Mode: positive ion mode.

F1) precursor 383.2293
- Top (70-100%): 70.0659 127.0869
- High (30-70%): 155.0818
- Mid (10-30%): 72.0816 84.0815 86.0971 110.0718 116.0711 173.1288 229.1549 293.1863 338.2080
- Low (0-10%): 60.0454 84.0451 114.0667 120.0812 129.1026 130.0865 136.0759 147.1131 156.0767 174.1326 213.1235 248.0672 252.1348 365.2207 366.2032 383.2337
C18H31N4O5+; most likely C18H30N4O5 as [M+H]+. No structure assigned. It comes off at 8.4 min.
Annotated peaks: 383.2337 C18H31N4O5+ (precursor); 366.2032 C18H28N3O5+; 365.2207 C18H29N4O4+; 338.2080 C17H28N3O4+; 293.1863 C16H25N2O3+; 252.1348 C12H18N3O3+; 229.1549 C11H21N2O3+; 173.1288 C8H17N2O2+; 156.0767 C6H10N3O2+; 155.0818 C7H11N2O2+; 147.1131 C6H15N2O2+; 136.0759 C8H10NO+; 130.0865 C6H12NO2+; 129.1026 C6H13N2O+; 127.0869 C6H11N2O+; 120.0812 C8H10N+; 116.0711 C5H10NO2+; 114.0667 C4H8N3O+; 110.0718 C5H8N3+; 86.0971 C5H12N+; 84.0815 C5H10N+; 84.0451 C4H6NO+; 72.0816 C4H10N+; 70.0659 C4H8N+; 60.0454 C2H6NO+

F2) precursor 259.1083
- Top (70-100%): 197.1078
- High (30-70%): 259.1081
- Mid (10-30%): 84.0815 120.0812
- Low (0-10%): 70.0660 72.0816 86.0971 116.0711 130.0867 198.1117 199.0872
Ion formula probably C14H15N2O3+. It comes off at 8.4 min.
Annotated peaks: 259.1081 C14H15N2O3+ (precursor); 199.0872 C12H11N2O+; 197.1078 C13H13N2+; 120.0812 C8H10N+; 116.0711 C5H10NO2+; 84.0815 C5H10N+; 70.0660 C4H8N+

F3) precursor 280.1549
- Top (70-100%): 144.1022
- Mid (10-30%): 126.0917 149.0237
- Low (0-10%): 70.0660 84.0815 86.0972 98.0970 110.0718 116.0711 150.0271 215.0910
The ion is C15H22NO4+. It comes off at 8.4 min.
Annotated peaks: 149.0237 C8H5O3+; 144.1022 C7H14NO2+; 126.0917 C7H12NO+; 116.0711 C5H10NO2+; 86.0972 C5H12N+; 84.0815 C5H10N+; 70.0660 C4H8N+

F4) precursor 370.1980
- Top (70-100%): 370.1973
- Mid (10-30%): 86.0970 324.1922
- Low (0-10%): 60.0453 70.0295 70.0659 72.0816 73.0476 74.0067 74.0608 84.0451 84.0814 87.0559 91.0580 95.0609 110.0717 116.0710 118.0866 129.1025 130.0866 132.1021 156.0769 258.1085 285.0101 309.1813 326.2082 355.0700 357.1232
Ion formula probably C17H28N3O6+. Another ion of the same compound would help confirm this. It comes off at 8.4 min.
Annotated peaks: 370.1973 C17H28N3O6+ (precursor); 326.2082 C16H28N3O4+; 324.1922 C16H26N3O4+; 309.1813 C16H25N2O4+; 258.1085 C10H16N3O5+; 156.0769 C6H10N3O2+; 132.1021 C6H14NO2+; 130.0866 C6H12NO2+; 129.1025 C6H13N2O+; 118.0866 C5H12NO2+; 116.0710 C5H10NO2+; 110.0717 C5H8N3+; 95.0609 C5H7N2+; 87.0559 C3H7N2O+; 86.0970 C5H12N+; 84.0814 C5H10N+; 74.0608 C3H8NO+; 72.0816 C4H10N+; 70.0659 C4H8N+; 70.0295 C3H4NO+; 60.0453 C2H6NO+

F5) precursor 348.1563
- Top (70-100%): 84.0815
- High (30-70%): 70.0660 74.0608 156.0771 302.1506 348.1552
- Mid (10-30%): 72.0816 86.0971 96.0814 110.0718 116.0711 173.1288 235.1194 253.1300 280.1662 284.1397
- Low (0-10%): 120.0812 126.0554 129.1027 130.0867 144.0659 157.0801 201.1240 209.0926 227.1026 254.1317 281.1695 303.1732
Level 4: C17H21N3O5 | [M+H]+. It comes off at 8.4 min.
Annotated peaks: 348.1552 C17H22N3O5+ (precursor); 302.1506 C16H20N3O3+; 284.1397 C16H18N3O2+; 227.1026 C10H15N2O4+; 209.0926 C10H13N2O3+; 201.1240 C9H17N2O3+; 173.1288 C8H17N2O2+; 156.0771 C6H10N3O2+; 144.0659 C6H10NO3+; 130.0867 C6H12NO2+; 129.1027 C6H13N2O+; 126.0554 C6H8NO2+; 120.0812 C8H10N+; 116.0711 C5H10NO2+; 110.0718 C5H8N3+; 96.0814 C6H10N+; 86.0971 C5H12N+; 84.0815 C5H10N+; 74.0608 C3H8NO+; 72.0816 C4H10N+; 70.0660 C4H8N+

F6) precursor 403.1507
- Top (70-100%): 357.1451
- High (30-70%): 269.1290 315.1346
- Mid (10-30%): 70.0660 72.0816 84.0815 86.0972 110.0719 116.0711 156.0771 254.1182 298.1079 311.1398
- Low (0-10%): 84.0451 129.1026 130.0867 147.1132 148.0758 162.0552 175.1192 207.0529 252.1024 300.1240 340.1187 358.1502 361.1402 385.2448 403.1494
C20H23N2O7+; most likely C20H22N2O7 as [M+H]+. No structure assigned. It comes off at 8.5 min.
Annotated peaks: 403.1494 C20H23N2O7+ (precursor); 361.1402 C18H21N2O6+; 357.1451 C19H21N2O5+; 340.1187 C19H18NO5+; 315.1346 C17H19N2O4+; 311.1398 C18H19N2O3+; 300.1240 C17H18NO4+; 298.1079 C17H16NO4+; 269.1290 C16H17N2O2+; 254.1182 C16H16NO2+; 252.1024 C16H14NO2+; 162.0552 C9H8NO2+; 148.0758 C9H10NO+; 147.1132 C6H15N2O2+; 130.0867 C6H12NO2+; 129.1026 C6H13N2O+; 116.0711 C5H10NO2+; 86.0972 C5H12N+; 84.0815 C5H10N+; 84.0451 C4H6NO+; 72.0816 C4H10N+; 70.0660 C4H8N+

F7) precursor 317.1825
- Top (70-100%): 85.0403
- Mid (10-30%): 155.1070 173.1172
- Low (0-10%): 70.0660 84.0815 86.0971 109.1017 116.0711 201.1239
C13H25N4O5+ fits the precursor and fragments; [M+H]+ of C13H24N4O5. Structure not assigned. It comes off at 8.5 min.
Annotated peaks: 201.1239 C9H17N2O3+; 173.1172 C9H17O3+; 155.1070 C9H15O2+; 116.0711 C5H10NO2+; 86.0971 C5H12N+; 85.0403 C3H5N2O+; 84.0815 C5H10N+; 70.0660 C4H8N+

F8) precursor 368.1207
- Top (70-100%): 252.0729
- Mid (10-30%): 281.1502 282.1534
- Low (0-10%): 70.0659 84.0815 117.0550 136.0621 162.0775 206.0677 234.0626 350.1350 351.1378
C14H18N5O7+; most likely C14H17N5O7 as [M+H]+. No structure assigned. It comes off at 8.5 min.
Chance of each structure for C14H17N5O7 [M+H]+: O=C(O)CC(Nc1ncnc2c1ncn2C1CC(O)C(CO)O1)C(=O)O (in silico) 0.22; something else 0.78
Annotated peaks: 252.0729 C9H10N5O4+; 206.0677 C8H8N5O2+; 136.0621 C5H6N5+; 117.0550 C5H9O3+; 84.0815 C5H10N+

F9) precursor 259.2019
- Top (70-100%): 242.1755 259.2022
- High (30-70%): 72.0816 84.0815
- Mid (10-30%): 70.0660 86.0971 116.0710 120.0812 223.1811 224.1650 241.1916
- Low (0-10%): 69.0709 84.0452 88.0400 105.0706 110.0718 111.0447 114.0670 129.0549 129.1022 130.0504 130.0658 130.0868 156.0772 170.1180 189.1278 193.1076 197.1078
C13H27N2O3+; most likely C13H26N2O3 as [M+H]+. No structure assigned. It comes off at 8.5 min.
Chance of each structure for C13H26N2O3 [M+H]+: NCCCCNC(=O)CCCCCCCC(=O)O (in silico) 0.15; something else 0.85
Annotated peaks: 259.2022 C13H27N2O3+ (precursor); 242.1755 C13H24NO3+; 241.1916 C13H25N2O2+; 224.1650 C13H22NO2+; 223.1811 C13H23N2O+; 170.1180 C9H16NO2+; 130.0868 C6H12NO2+; 130.0658 C9H8N+; 130.0504 C5H8NO3+; 129.1022 C6H13N2O+; 129.0549 C6H9O3+; 120.0812 C8H10N+; 116.0710 C5H10NO2+; 111.0447 C6H7O2+; 105.0706 C8H9+; 88.0400 C3H6NO2+; 86.0971 C5H12N+; 84.0815 C5H10N+; 84.0452 C4H6NO+; 72.0816 C4H10N+; 70.0660 C4H8N+; 69.0709 C5H9+

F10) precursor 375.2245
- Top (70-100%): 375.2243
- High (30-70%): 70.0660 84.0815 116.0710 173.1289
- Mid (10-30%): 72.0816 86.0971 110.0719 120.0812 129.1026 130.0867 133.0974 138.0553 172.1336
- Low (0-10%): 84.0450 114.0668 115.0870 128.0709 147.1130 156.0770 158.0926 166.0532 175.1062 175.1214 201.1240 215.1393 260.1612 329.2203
C16H31N4O6+; most likely C16H30N4O6 as [M+H]+. No structure assigned. It comes off at 8.6 min.
Annotated peaks: 375.2243 C16H31N4O6+ (precursor); 329.2203 C15H29N4O4+; 260.1612 C11H22N3O4+; 215.1393 C10H19N2O3+; 201.1240 C9H17N2O3+; 173.1289 C8H17N2O2+; 172.1336 C9H18NO2+; 166.0532 C11H6N2+•; 158.0926 C6H12N3O2+; 156.0770 C6H10N3O2+; 147.1130 C6H15N2O2+; 138.0553 C7H8NO2+; 133.0974 C5H13N2O2+; 130.0867 C6H12NO2+; 129.1026 C6H13N2O+; 128.0709 C6H10NO2+; 120.0812 C8H10N+; 116.0710 C5H10NO2+; 115.0870 C5H11N2O+; 114.0668 C4H8N3O+; 110.0719 C5H8N3+; 86.0971 C5H12N+; 84.0815 C5H10N+; 84.0450 C4H6NO+; 72.0816 C4H10N+; 70.0660 C4H8N+

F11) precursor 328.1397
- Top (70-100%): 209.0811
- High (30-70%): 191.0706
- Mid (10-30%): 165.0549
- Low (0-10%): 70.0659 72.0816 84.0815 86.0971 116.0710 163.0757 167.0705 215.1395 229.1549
The ion is C15H22NO7+. It comes off at 8.6 min.
Annotated peaks: 209.0811 C11H13O4+; 191.0706 C11H11O3+; 165.0549 C9H9O3+; 163.0757 C10H11O2+; 116.0710 C5H10NO2+; 86.0971 C5H12N+; 84.0815 C5H10N+; 70.0659 C4H8N+

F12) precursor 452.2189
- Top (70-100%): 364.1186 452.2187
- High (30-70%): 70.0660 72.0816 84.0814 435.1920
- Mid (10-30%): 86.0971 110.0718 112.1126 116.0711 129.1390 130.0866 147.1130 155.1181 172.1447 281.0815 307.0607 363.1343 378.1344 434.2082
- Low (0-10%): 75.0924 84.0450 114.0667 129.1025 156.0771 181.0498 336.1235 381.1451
Ion formula probably C25H30N3O5+. Another ion of the same compound would help confirm this. It comes off at 8.6 min.
Annotated peaks: 452.2187 C25H30N3O5+ (precursor); 435.1920 C25H27N2O5+; 434.2082 C25H28N3O4+; 381.1451 C21H21N2O5+; 378.1344 C22H20NO5+; 364.1186 C21H18NO5+; 363.1343 C21H19N2O4+; 336.1235 C20H18NO4+; 307.0607 C18H11O5+; 281.0815 C17H13O4+; 181.0498 C9H9O4+; 172.1447 C8H18N3O+; 156.0771 C6H10N3O2+; 155.1181 C8H15N2O+; 147.1130 C6H15N2O2+; 130.0866 C6H12NO2+; 129.1390 C7H17N2+; 129.1025 C6H13N2O+; 116.0711 C5H10NO2+; 114.0667 C4H8N3O+; 112.1126 C7H14N+; 110.0718 C5H8N3+; 86.0971 C5H12N+; 84.0814 C5H10N+; 84.0450 C4H6NO+; 75.0924 C3H11N2+; 72.0816 C4H10N+; 70.0660 C4H8N+

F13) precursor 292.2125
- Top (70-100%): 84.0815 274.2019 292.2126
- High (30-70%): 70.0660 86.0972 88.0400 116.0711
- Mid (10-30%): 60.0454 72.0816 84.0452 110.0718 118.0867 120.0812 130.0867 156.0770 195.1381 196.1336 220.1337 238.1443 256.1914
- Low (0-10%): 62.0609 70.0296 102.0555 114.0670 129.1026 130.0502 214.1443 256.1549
C14H30NO5+; most likely C14H29NO5 as [M+H]+. No structure assigned. It comes off at 8.6 min.
Annotated peaks: 292.2126 C14H30NO5+ (precursor); 274.2019 C14H28NO4+; 256.1914 C14H26NO3+; 214.1443 C11H20NO3+; 196.1336 C11H18NO2+; 195.1381 C12H19O2+; 130.0867 C6H12NO2+; 130.0502 C5H8NO3+; 120.0812 C8H10N+; 118.0867 C5H12NO2+; 116.0711 C5H10NO2+; 102.0555 C4H8NO2+; 88.0400 C3H6NO2+; 86.0972 C5H12N+; 84.0815 C5H10N+; 84.0452 C4H6NO+; 72.0816 C4H10N+; 70.0660 C4H8N+; 70.0296 C3H4NO+; 62.0609 C2H8NO+; 60.0454 C2H6NO+

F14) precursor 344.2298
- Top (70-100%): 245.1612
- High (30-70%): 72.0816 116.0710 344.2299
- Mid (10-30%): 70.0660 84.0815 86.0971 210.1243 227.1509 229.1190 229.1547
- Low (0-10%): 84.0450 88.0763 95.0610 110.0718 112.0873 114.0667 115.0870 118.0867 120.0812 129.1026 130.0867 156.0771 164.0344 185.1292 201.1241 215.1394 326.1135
C15H30N5O4+; most likely C15H29N5O4 as [M+H]+. No structure assigned. Class: Carboxylic acids and derivatives. It comes off at 8.6 min.
Chance of each structure for C15H29N5O4 [M+H]+: CCCC(=O)NC(CCCNC(=N)N)C(=O)NC(C(=O)O)C(C)C (in silico) 0.08; CC(C)C(=O)NC(CCCNC(=N)N)C(=O)NC(C(=O)O)C(C)C (in silico) 0.03; something else 0.89
Annotated peaks: 344.2299 C15H30N5O4+ (precursor); 245.1612 C10H21N4O3+; 229.1547 C11H21N2O3+; 229.1190 C10H17N2O4+; 227.1509 C10H19N4O2+; 215.1394 C10H19N2O3+; 210.1243 C10H16N3O2+; 201.1241 C9H17N2O3+; 185.1292 C9H17N2O2+; 164.0344 C8H6NO3+; 130.0867 C6H12NO2+; 116.0710 C5H10NO2+; 115.0870 C5H11N2O+; 114.0667 C4H8N3O+; 112.0873 C5H10N3+; 110.0718 C5H8N3+; 88.0763 C4H10NO+; 86.0971 C5H12N+; 84.0815 C5H10N+; 72.0816 C4H10N+; 70.0660 C4H8N+

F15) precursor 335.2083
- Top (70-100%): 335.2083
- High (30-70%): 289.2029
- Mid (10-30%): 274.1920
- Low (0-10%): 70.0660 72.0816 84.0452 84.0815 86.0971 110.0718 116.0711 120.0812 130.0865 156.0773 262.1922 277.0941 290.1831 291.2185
C17H27N4O3+ fits the precursor and fragments; [M+H]+ of C17H26N4O3. Structure not assigned. It comes off at 8.7 min.
Annotated peaks: 335.2083 C17H27N4O3+ (precursor); 291.2185 C16H27N4O+; 289.2029 C16H25N4O+; 274.1920 C16H24N3O+; 130.0865 C6H12NO2+; 120.0812 C8H10N+; 116.0711 C5H10NO2+; 110.0718 C5H8N3+; 86.0971 C5H12N+; 84.0815 C5H10N+; 72.0816 C4H10N+; 70.0660 C4H8N+

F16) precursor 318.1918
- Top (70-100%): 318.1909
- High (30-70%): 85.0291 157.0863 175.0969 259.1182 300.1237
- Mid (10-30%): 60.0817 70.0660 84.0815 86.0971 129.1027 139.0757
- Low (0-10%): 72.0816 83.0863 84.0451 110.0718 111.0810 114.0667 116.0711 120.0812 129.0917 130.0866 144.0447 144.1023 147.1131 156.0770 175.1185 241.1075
CAR 8:1;O2, C15H27NO6, [M+H]+; acylcarnitine by its class-specific fragments. It comes off at 8.7 min.
Annotated peaks: 318.1909 C15H28NO6+ (precursor); 259.1182 C12H19O6+; 241.1075 C12H17O5+; 175.0969 C8H15O4+; 157.0863 C8H13O3+; 144.1023 C7H14NO2+; 144.0447 C9H6NO+; 139.0757 C8H11O2+; 130.0866 C6H12NO2+; 129.0917 C7H13O2+; 120.0812 C8H10N+; 116.0711 C5H10NO2+; 111.0810 C7H11O+; 86.0971 C5H12N+; 85.0291 C4H5O2+; 84.0815 C5H10N+; 84.0451 C4H6NO+; 83.0863 C6H11+; 72.0816 C4H10N+; 70.0660 C4H8N+; 60.0817 C3H10N+

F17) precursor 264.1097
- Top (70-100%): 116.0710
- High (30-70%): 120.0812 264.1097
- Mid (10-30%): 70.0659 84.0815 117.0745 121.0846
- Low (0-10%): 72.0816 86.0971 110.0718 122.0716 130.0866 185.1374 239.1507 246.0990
C11H14N5O3+ fits the precursor and fragments; [M+H]+ of C11H13N5O3. Structure not assigned. It comes off at 8.7 min.
Annotated peaks: 264.1097 C11H14N5O3+ (precursor); 246.0990 C11H12N5O2+; 122.0716 C6H8N3+; 120.0812 C8H10N+; 116.0710 C5H10NO2+; 110.0718 C5H8N3+; 84.0815 C5H10N+; 72.0816 C4H10N+; 70.0659 C4H8N+

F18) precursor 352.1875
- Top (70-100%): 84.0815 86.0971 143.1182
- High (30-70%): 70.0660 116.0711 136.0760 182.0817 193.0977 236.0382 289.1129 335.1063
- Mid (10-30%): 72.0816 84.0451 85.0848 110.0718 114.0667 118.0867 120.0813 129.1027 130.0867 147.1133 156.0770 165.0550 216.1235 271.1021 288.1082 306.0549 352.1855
C17H26N3O5+; most likely C17H25N3O5 as [M+H]+. No structure assigned. It comes off at 8.7 min.
Chance of each structure for C17H25N3O5 [M+H]+: Gly-Leu-Tyr, CC(C)CC(NC(=O)CN)C(=O)NC(Cc1ccc(O)cc1)C(=O)O 0.14; Gly-Ile-Tyr, CCC(C)C(NC(=O)CN)C(=O)NC(Cc1ccc(O)cc1)C(=O)O 0.05; something else 0.81
Annotated peaks: 352.1855 C17H26N3O5+ (precursor); 216.1235 C10H18NO4+; 193.0977 C10H13N2O2+; 182.0817 C9H12NO3+; 165.0550 C9H9O3+; 156.0770 C6H10N3O2+; 147.1133 C6H15N2O2+; 143.1182 C7H15N2O+; 136.0760 C8H10NO+; 130.0867 C6H12NO2+; 129.1027 C6H13N2O+; 120.0813 C8H10N+; 118.0867 C5H12NO2+; 116.0711 C5H10NO2+; 114.0667 C4H8N3O+; 110.0718 C5H8N3+; 86.0971 C5H12N+; 84.0815 C5H10N+; 84.0451 C4H6NO+; 72.0816 C4H10N+; 70.0660 C4H8N+

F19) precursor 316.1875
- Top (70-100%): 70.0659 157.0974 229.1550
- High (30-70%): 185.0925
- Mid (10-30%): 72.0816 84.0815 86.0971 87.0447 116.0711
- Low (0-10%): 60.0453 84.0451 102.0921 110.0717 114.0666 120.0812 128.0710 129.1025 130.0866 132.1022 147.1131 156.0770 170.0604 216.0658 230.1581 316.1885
C14H26N3O5+; most likely C14H25N3O5 as [M+H]+. No structure assigned. It comes off at 8.7 min.
Chance of each structure for C14H25N3O5 [M+H]+: Ser-Pro-Ile, CCC(C)C(NC(=O)C1CCCN1C(=O)C(N)CO)C(=O)O 0.55; Ser-Pro-Leu, CC(C)CC(NC(=O)C1CCCN1C(=O)C(N)CO)C(=O)O 0.10; something else 0.35
Annotated peaks: 316.1885 C14H26N3O5+ (precursor); 229.1550 C11H21N2O3+; 185.0925 C8H13N2O3+; 170.0604 C11H8NO+; 157.0974 C7H13N2O2+; 156.0770 C6H10N3O2+; 147.1131 C6H15N2O2+; 132.1022 C6H14NO2+; 130.0866 C6H12NO2+; 129.1025 C6H13N2O+; 120.0812 C8H10N+; 116.0711 C5H10NO2+; 110.0717 C5H8N3+; 87.0447 C4H7O2+; 86.0971 C5H12N+; 84.0815 C5H10N+; 84.0451 C4H6NO+; 72.0816 C4H10N+; 70.0659 C4H8N+; 60.0453 C2H6NO+

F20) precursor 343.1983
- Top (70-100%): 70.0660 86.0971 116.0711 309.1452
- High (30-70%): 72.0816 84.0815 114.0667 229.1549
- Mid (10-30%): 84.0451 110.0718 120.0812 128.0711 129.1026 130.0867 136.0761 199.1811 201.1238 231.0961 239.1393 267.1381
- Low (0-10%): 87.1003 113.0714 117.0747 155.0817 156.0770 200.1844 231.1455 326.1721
C15H27N4O5+; most likely C15H26N4O5 as [M+H]+. No structure assigned. It comes off at 8.8 min.
Annotated peaks: 326.1721 C15H24N3O5+; 239.1393 C12H19N2O3+; 231.1455 C9H19N4O3+; 229.1549 C11H21N2O3+; 201.1238 C9H17N2O3+; 199.1811 C11H23N2O+; 156.0770 C6H10N3O2+; 155.0817 C7H11N2O2+; 136.0761 C8H10NO+; 130.0867 C6H12NO2+; 129.1026 C6H13N2O+; 128.0711 C6H10NO2+; 120.0812 C8H10N+; 116.0711 C5H10NO2+; 114.0667 C4H8N3O+; 113.0714 C5H9N2O+; 110.0718 C5H8N3+; 86.0971 C5H12N+; 84.0815 C5H10N+; 84.0451 C4H6NO+; 72.0816 C4H10N+; 70.0660 C4H8N+

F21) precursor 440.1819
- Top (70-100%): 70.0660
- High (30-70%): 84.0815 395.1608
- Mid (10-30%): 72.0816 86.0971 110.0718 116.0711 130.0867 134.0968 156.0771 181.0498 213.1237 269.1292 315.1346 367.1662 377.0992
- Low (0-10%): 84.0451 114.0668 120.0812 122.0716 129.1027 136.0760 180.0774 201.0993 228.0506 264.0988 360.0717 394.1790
Ion formula probably C23H26N3O6+. It comes off at 8.8 min.
Chance of each structure for C23H25N3O6 [M+H]+: NC1Cc2ccc(O)c(c2)Oc2ccc(cc2)CC(C(=O)O)NC(=O)C2CCCN2C1=O (in silico) 0.09; NC1Cc2ccc(O)c(c2)Oc2cccc(c2)CC(C(=O)O)NC(=O)C2CCCN2C1=O (in silico) 0.05; something else 0.86
Annotated peaks: 395.1608 C22H23N2O5+; 394.1790 C22H24N3O4+; 367.1662 C21H23N2O4+; 315.1346 C17H19N2O4+; 269.1292 C16H17N2O2+; 264.0988 C12H14N3O4+; 228.0506 C9H10NO6+; 213.1237 C10H17N2O3+; 181.0498 C9H9O4+; 180.0774 C8H10N3O2+; 156.0771 C6H10N3O2+; 136.0760 C8H10NO+; 134.0968 C9H12N+; 130.0867 C6H12NO2+; 129.1027 C6H13N2O+; 122.0716 C6H8N3+; 120.0812 C8H10N+; 116.0711 C5H10NO2+; 114.0668 C4H8N3O+; 110.0718 C5H8N3+; 86.0971 C5H12N+; 84.0815 C5H10N+; 84.0451 C4H6NO+; 72.0816 C4H10N+; 70.0660 C4H8N+

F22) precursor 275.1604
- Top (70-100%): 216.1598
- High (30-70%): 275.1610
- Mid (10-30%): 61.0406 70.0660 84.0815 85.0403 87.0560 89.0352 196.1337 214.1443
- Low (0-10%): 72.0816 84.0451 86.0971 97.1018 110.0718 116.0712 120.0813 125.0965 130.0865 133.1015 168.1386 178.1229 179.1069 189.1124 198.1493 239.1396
Ion formula probably C12H23N2O5+. It comes off at 8.8 min.
Annotated peaks: 275.1610 C12H23N2O5+ (precursor); 239.1396 C12H19N2O3+; 216.1598 C11H22NO3+; 214.1443 C11H20NO3+; 198.1493 C11H20NO2+; 196.1337 C11H18NO2+; 189.1124 C9H17O4+; 179.1069 C11H15O2+; 178.1229 C11H16NO+; 133.1015 C10H13+; 125.0965 C8H13O+; 120.0813 C8H10N+; 116.0712 C5H10NO2+; 97.1018 C7H13+; 89.0352 C2H5N2O2+; 87.0560 C3H7N2O+; 86.0971 C5H12N+; 85.0403 C3H5N2O+; 84.0815 C5H10N+; 72.0816 C4H10N+; 70.0660 C4H8N+

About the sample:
Sample origin: Mus musculus
Instrument: Q-Exactive
Study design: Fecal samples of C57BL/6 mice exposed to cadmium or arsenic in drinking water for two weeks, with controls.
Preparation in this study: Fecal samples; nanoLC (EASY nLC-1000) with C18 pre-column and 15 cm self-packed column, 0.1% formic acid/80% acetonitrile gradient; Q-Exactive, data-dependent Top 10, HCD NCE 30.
Material: feces
Time: 2 weeks exposure
Medium: drinking water
Strain: C57BL/6
Method: nanoLC Q-Exactive positive DDA
Title: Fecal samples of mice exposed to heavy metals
